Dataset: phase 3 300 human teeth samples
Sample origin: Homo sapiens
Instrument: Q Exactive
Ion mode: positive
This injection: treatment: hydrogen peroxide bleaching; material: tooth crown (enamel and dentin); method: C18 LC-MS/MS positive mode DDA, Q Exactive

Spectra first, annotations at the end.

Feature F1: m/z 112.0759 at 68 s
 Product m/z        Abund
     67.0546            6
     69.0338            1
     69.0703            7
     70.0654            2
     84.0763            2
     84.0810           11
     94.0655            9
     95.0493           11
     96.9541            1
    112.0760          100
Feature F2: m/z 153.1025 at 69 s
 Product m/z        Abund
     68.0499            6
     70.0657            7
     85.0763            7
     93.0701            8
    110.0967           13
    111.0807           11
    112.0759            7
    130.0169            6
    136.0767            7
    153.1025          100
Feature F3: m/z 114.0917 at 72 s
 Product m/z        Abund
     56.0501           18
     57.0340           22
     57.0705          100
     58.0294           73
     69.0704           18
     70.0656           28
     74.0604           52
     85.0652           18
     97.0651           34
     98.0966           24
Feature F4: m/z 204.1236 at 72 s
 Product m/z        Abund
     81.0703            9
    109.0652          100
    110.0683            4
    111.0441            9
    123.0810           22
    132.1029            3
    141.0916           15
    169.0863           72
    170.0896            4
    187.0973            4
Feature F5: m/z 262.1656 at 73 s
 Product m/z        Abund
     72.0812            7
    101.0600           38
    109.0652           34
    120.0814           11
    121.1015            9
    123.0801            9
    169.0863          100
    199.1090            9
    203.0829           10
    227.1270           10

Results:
F1 (112.0759): The ion is C6H10NO+.
Annotated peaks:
- 67.0546: C5H7+ (CH3NO lost)
- 69.0338: C4H5O+ (C2H5N lost)
- 69.0703: C5H9+ (HNCO lost)
- 70.0654: C4H8N+ (C2H2O lost)
- 84.0810: C5H10N+ (CO lost)
- 94.0655: C6H8N+ (H2O lost)
- 95.0493: C6H7O+ (NH3 lost)
- 112.0760: precursor
F2 (153.1025): The ion is C8H13N2O+.
Annotated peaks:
- 68.0499: C4H6N+ (C4H7NO lost)
- 70.0657: C4H8N+ (C4H5NO lost)
- 85.0763: C4H9N2+ (C4H4O lost)
- 93.0701: C7H9+ (CH4N2O lost)
- 110.0967: C7H12N+ (HNCO lost)
- 111.0807: C7H11O+ (CH2N2 lost)
- 112.0759: C6H10NO+ (C2H3N lost)
- 136.0767: C8H10NO+ (NH3 lost)
- 153.1025: precursor
F3 (114.0917): The ion is C6H12NO+.
Annotated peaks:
- 56.0501: C3H6N+ (C3H6O lost)
- 57.0340: C3H5O+ (C3H7N lost)
- 57.0705: C4H9+ (C2H3NO lost)
- 58.0294: C2H4NO+ (C4H8 lost)
- 69.0704: C5H9+ (CH3NO lost)
- 70.0656: C4H8N+ (C2H4O lost)
- 74.0604: C3H8NO+ (C3H4 lost)
- 85.0652: C5H9O+ (CH3N lost)
- 97.0651: C6H9O+ (NH3 lost)
F4 (204.1236): The ion is C9H18NO4+.
Annotated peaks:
- 81.0703: C6H9+
- 109.0652: C7H9O+ (C2H9NO3 lost)
- 111.0441: C6H7O2+ (C3H11NO2 lost)
- 141.0916: C8H13O2+ (CH5NO2 lost)
- 169.0863: C9H13O3+ (H2O + NH3 lost)
F5 (262.1656): Ion C12H24NO5+, likely [M+NH4]+ of C12H20O5; structure open.
Annotated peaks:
- 101.0600: C5H9O2+
- 109.0652: C7H9O+
- 121.1015: C9H13+
- 169.0863: C9H13O3+ (C3H11NO2 lost)
